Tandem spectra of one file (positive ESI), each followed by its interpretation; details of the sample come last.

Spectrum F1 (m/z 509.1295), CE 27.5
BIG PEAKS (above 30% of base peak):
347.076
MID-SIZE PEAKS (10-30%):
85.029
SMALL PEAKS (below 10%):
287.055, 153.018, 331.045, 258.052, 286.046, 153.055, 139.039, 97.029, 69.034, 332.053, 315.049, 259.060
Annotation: Likely formula C23H24O13 ([M+H]+, ion C23H25O13+). Likely class: Flavonoids. Confidence 1.00.
Annotated peaks: 85.029 C4H5O2+; 139.039 C7H7O3+; 153.018 C7H5O4+; 153.055 C8H9O3+; 287.055 C15H11O6+; 331.045 C16H11O8+; 347.076 C17H15O8+
Possible structures for C23H24O13 [M+H]+ (probability): Syringetin-3-O-glucoside, COc1cc(-c2oc3cc(O)cc(O)c3c(=O)c2OC2OC(CO)C(O)C(O)C2O)cc(OC)c1O (30%); other (70%)

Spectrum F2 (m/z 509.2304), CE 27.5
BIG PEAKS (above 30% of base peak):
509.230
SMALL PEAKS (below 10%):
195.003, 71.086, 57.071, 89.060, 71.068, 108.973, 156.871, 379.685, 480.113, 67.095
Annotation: Unassigned.

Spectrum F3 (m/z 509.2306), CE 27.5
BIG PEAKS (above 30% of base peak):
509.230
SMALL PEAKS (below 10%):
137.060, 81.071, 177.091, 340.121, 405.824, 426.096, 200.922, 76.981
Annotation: Unassigned.

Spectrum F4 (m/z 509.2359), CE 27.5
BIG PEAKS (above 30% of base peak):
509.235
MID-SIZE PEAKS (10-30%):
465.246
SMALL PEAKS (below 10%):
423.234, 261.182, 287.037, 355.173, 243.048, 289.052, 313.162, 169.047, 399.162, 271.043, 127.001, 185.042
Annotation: Likely formula C24H38O10 ([M+Na]+, ion C24H38NaO10+). Confidence 0.95.
Annotated peaks: 127.001 C3H4NaO4+; 169.047 C6H10NaO4+; 185.042 C6H10NaO5+; 243.048 C8H12NaO7+; 261.182 C15H26NaO2+; 271.043 C9H12NaO8+; 287.037 C9H12NaO9+; 289.052 C9H14NaO9+; 313.162 C14H26NaO6+; 355.173 C16H28NaO7+; 399.162 C17H28NaO9+; 423.234 C21H36NaO7+ (loss of C3H2O3); 465.246 C23H38NaO8+ (loss of CO2); 509.235 precursor

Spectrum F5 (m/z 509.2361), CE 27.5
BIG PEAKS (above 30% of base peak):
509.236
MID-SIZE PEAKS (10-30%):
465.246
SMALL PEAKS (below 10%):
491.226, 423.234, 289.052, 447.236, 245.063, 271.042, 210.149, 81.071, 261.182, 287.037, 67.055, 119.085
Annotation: Likely formula C24H38O10 ([M+Na]+, ion C24H38NaO10+). Confidence 0.95.
Annotated peaks: 67.055 C5H7+; 81.071 C6H9+; 119.085 C9H11+; 245.063 C8H14NaO7+; 261.182 C15H26NaO2+; 271.042 C9H12NaO8+; 287.037 C9H12NaO9+; 289.052 C9H14NaO9+; 423.234 C21H36NaO7+ (loss of C3H2O3); 447.236 C23H36NaO7+ (loss of CH2O3); 465.246 C23H38NaO8+ (loss of CO2); 491.226 C24H36NaO9+ (loss of H2O); 509.236 precursor

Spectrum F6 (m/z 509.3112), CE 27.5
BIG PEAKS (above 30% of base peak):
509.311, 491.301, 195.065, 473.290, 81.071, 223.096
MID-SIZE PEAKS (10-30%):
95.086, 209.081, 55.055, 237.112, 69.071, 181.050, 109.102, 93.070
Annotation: Ion formula C28H45O8+; adduct and structure open. Confidence 0.99.
Annotated peaks: 55.055 C4H7+; 69.071 C5H9+; 81.071 C6H9+; 93.070 C7H9+; 95.086 C7H11+; 109.102 C8H13+; 181.050 C9H9O4+; 195.065 C10H11O4+; 209.081 C11H13O4+; 223.096 C12H15O4+; 237.112 C13H17O4+; 473.290 C28H41O6+ (loss of 2 H2O); 491.301 C28H43O7+ (loss of H2O); 509.311 precursor

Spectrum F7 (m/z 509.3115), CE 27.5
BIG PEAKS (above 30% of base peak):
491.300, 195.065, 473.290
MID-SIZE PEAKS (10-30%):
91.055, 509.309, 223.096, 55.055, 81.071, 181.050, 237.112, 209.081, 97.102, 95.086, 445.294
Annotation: Ion formula C28H45O8+; adduct and structure open. Confidence 0.99.
Annotated peaks: 55.055 C4H7+; 81.071 C6H9+; 91.055 C7H7+; 95.086 C7H11+; 97.102 C7H13+; 181.050 C9H9O4+; 195.065 C10H11O4+; 209.081 C11H13O4+; 223.096 C12H15O4+; 237.112 C13H17O4+; 445.294 C27H41O5+ (loss of CH2O2 + H2O); 473.290 C28H41O6+ (loss of 2 H2O); 491.300 C28H43O7+ (loss of H2O); 509.309 precursor

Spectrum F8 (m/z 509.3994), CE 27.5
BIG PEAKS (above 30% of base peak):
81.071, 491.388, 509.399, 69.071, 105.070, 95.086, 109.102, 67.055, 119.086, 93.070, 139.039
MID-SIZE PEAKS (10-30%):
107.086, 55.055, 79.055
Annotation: Ion formula C34H53O3+; adduct and structure open. Confidence 0.91.
Annotated peaks: 55.055 C4H7+; 67.055 C5H7+; 69.071 C5H9+; 79.055 C6H7+; 81.071 C6H9+; 93.070 C7H9+; 95.086 C7H11+; 105.070 C8H9+; 107.086 C8H11+; 109.102 C8H13+; 119.086 C9H11+; 139.039 C7H7O3+; 491.388 C34H51O2+ (loss of H2O); 509.399 precursor

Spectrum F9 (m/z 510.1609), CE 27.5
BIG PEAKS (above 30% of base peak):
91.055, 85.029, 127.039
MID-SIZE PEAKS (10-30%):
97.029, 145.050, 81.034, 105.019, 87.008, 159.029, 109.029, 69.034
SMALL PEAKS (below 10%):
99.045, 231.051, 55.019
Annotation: Likely formula C23H24O12 ([M+NH4]+, ion C23H28NO12+). Confidence 0.98.
Annotated peaks: 55.019 C3H3O+; 69.034 C4H5O+; 81.034 C5H5O+; 85.029 C4H5O2+; 87.008 C3H3O3+; 91.055 C7H7+; 97.029 C5H5O2+; 99.045 C5H7O2+; 105.019 C3H5O4+; 109.029 C6H5O2+; 127.039 C6H7O3+; 145.050 C6H9O4+; 159.029 C6H7O5+; 231.051 C9H11O7+

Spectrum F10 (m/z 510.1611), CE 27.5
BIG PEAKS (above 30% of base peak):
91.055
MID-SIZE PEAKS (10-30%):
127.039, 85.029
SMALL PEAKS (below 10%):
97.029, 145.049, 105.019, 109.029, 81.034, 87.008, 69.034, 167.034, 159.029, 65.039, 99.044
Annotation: Likely formula C23H24O12 ([M+NH4]+, ion C23H28NO12+). Confidence 0.99.
Annotated peaks: 81.034 C5H5O+; 85.029 C4H5O2+; 87.008 C3H3O3+; 91.055 C7H7+; 97.029 C5H5O2+; 105.019 C3H5O4+; 109.029 C6H5O2+; 127.039 C6H7O3+; 145.049 C6H9O4+

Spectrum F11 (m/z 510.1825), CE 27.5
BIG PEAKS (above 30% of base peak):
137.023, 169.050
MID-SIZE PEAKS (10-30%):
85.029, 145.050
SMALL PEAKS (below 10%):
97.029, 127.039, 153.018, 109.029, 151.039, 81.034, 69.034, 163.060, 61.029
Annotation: Likely formula C20H28O14 ([M+NH4]+, ion C20H32NO14+). Confidence 0.95.
Annotated peaks: 81.034 C5H5O+; 85.029 C4H5O2+; 97.029 C5H5O2+; 109.029 C6H5O2+; 127.039 C6H7O3+; 137.023 C7H5O3+; 145.050 C6H9O4+; 151.039 C8H7O3+; 153.018 C7H5O4+; 169.050 C8H9O4+

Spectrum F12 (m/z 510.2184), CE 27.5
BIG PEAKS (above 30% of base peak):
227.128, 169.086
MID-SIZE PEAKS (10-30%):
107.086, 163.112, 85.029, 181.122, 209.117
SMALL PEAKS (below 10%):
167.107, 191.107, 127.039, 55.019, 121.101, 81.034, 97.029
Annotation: Likely formula C21H32O13 ([M+NH4]+, ion C21H36NO13+). Confidence 0.99.
Annotated peaks: 55.019 C3H3O+; 81.034 C5H5O+; 85.029 C4H5O2+; 97.029 C5H5O2+; 107.086 C8H11+; 121.101 C9H13+; 127.039 C6H7O3+; 163.112 C11H15O+; 167.107 C10H15O2+; 169.086 C9H13O3+; 181.122 C11H17O2+; 191.107 C12H15O2+; 209.117 C12H17O3+; 227.128 C12H19O4+

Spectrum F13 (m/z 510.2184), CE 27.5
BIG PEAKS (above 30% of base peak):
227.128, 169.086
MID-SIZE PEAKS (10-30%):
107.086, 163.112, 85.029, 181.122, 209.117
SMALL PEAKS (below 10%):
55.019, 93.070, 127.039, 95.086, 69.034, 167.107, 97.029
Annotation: Likely formula C21H32O13 ([M+NH4]+, ion C21H36NO13+). Confidence 0.99.
Annotated peaks: 55.019 C3H3O+; 69.034 C4H5O+; 85.029 C4H5O2+; 93.070 C7H9+; 95.086 C7H11+; 97.029 C5H5O2+; 107.086 C8H11+; 127.039 C6H7O3+; 163.112 C11H15O+; 167.107 C10H15O2+; 169.086 C9H13O3+; 181.122 C11H17O2+; 209.117 C12H17O3+; 227.128 C12H19O4+

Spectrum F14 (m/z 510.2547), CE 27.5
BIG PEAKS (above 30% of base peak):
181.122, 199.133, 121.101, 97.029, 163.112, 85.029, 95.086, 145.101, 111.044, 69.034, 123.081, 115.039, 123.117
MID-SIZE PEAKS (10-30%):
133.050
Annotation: Likely formula C22H36O12 ([M+NH4]+, ion C22H40NO12+). Confidence 0.97.
Annotated peaks: 69.034 C4H5O+; 85.029 C4H5O2+; 95.086 C7H11+; 97.029 C5H5O2+; 111.044 C6H7O2+; 115.039 C5H7O3+; 121.101 C9H13+; 123.081 C8H11O+; 123.117 C9H15+; 133.050 C5H9O4+; 145.101 C11H13+; 163.112 C11H15O+; 181.122 C11H17O2+; 199.133 C11H19O3+

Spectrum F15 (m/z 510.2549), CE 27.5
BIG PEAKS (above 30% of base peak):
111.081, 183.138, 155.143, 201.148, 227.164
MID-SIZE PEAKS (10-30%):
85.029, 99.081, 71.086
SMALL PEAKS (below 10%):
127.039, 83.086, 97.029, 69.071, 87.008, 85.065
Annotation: Likely formula C22H36O12 ([M+NH4]+, ion C22H40NO12+). Confidence 0.98.
Annotated peaks: 69.071 C5H9+; 71.086 C5H11+; 83.086 C6H11+; 85.029 C4H5O2+; 85.065 C5H9O+; 87.008 C3H3O3+; 97.029 C5H5O2+; 99.081 C6H11O+; 111.081 C7H11O+; 127.039 C6H7O3+; 155.143 C10H19O+; 183.138 C11H19O2+; 201.148 C11H21O3+; 227.164 C13H23O3+

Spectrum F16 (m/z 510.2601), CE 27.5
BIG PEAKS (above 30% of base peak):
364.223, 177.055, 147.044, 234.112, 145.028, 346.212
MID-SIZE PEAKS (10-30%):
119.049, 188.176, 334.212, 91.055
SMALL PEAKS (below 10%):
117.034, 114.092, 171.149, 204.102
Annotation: Likely formula C28H35N3O6 ([M+H]+, ion C28H36N3O6+). Likely class: Cinnamic acids and derivatives. Confidence 0.93.
Annotated peaks: 91.055 C7H7+; 114.092 C6H12NO+; 117.034 C8H5O+; 119.049 C8H7O+; 145.028 C9H5O2+; 147.044 C9H7O2+; 171.149 C9H19N2O+; 177.055 C10H9O3+; 188.176 C9H22N3O+; 204.102 C12H14NO2+; 234.112 C13H16NO3+; 334.212 C18H28N3O3+; 346.212 C19H28N3O3+; 364.223 C19H30N3O4+
Possible structures for C28H35N3O6 [M+H]+ (probability): COc1cc(C=CC(=O)NCCCN(CCCCNC(C)=O)C(=O)C=Cc2ccc(O)cc2)ccc1O (in silico) (10%); other (90%)

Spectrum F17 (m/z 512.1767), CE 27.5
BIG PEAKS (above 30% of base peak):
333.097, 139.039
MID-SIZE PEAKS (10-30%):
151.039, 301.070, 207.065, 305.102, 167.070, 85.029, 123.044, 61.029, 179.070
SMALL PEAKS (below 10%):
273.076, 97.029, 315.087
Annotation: Likely formula C23H26O12 ([M+NH4]+, ion C23H30NO12+). Confidence 0.99.
Annotated peaks: 61.029 C2H5O2+; 85.029 C4H5O2+; 97.029 C5H5O2+; 123.044 C7H7O2+; 139.039 C7H7O3+; 151.039 C8H7O3+; 167.070 C9H11O3+; 179.070 C10H11O3+; 207.065 C11H11O4+; 273.076 C15H13O5+; 301.070 C16H13O6+; 305.102 C16H17O6+; 315.087 C17H15O6+; 333.097 C17H17O7+
Possible structures for C23H26O12 [M+NH4]+ (probability): COc1cc(C2Oc3cc(O)cc(O)c3C=C2OC2OC(CO)C(O)C(O)C2O)cc(OC)c1O (30%); COc1cc(C2Oc3cc(O)cc(OC4OC(CO)C(O)C(O)C4O)c3C=C2O)cc(OC)c1O (6%); other (64%)

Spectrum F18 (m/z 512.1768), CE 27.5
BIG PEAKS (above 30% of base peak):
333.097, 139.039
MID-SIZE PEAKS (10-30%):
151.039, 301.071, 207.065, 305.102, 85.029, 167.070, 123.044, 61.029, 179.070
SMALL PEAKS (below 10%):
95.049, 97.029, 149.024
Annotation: Likely formula C23H26O12 ([M+NH4]+, ion C23H30NO12+). Confidence 0.99.
Annotated peaks: 61.029 C2H5O2+; 85.029 C4H5O2+; 95.049 C6H7O+; 97.029 C5H5O2+; 123.044 C7H7O2+; 139.039 C7H7O3+; 149.024 C8H5O3+; 151.039 C8H7O3+; 167.070 C9H11O3+; 179.070 C10H11O3+; 207.065 C11H11O4+; 301.071 C16H13O6+; 305.102 C16H17O6+; 333.097 C17H17O7+
Possible structures for C23H26O12 [M+NH4]+ (probability): COc1cc(C2Oc3cc(O)cc(O)c3C=C2OC2OC(CO)C(O)C(O)C2O)cc(OC)c1O (30%); COc1cc(C2Oc3cc(O)cc(OC4OC(CO)C(O)C(O)C4O)c3C=C2O)cc(OC)c1O (6%); other (64%)

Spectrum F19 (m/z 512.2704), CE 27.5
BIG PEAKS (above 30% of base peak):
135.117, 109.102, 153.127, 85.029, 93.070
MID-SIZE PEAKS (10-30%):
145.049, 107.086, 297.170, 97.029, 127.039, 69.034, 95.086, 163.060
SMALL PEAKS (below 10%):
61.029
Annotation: Likely formula C22H38O12 ([M+NH4]+, ion C22H42NO12+). Likely class: Prenol lipids. Confidence 0.96.
Annotated peaks: 61.029 C2H5O2+; 69.034 C4H5O+; 85.029 C4H5O2+; 93.070 C7H9+; 95.086 C7H11+; 97.029 C5H5O2+; 107.086 C8H11+; 109.102 C8H13+; 127.039 C6H7O3+; 135.117 C10H15+; 145.049 C6H9O4+; 153.127 C10H17O+; 163.060 C6H11O5+

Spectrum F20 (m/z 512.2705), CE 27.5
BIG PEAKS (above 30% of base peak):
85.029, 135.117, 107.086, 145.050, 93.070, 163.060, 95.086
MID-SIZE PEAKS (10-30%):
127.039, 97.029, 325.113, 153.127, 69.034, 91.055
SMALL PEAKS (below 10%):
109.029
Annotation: Likely formula C22H38O12 ([M+NH4]+, ion C22H42NO12+). Likely class: Prenol lipids. Confidence 0.97.
Annotated peaks: 69.034 C4H5O+; 85.029 C4H5O2+; 91.055 C7H7+; 93.070 C7H9+; 95.086 C7H11+; 97.029 C5H5O2+; 107.086 C8H11+; 109.029 C6H5O2+; 127.039 C6H7O3+; 135.117 C10H15+; 145.050 C6H9O4+; 153.127 C10H17O+; 163.060 C6H11O5+; 325.113 C12H21O10+

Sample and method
Species named by the depositors: Ardisia japonica
Mass spectrometer: Q Exactive
Data set: Reference metabolome of Ardisia japonica, several tissues, redundant spectra removed
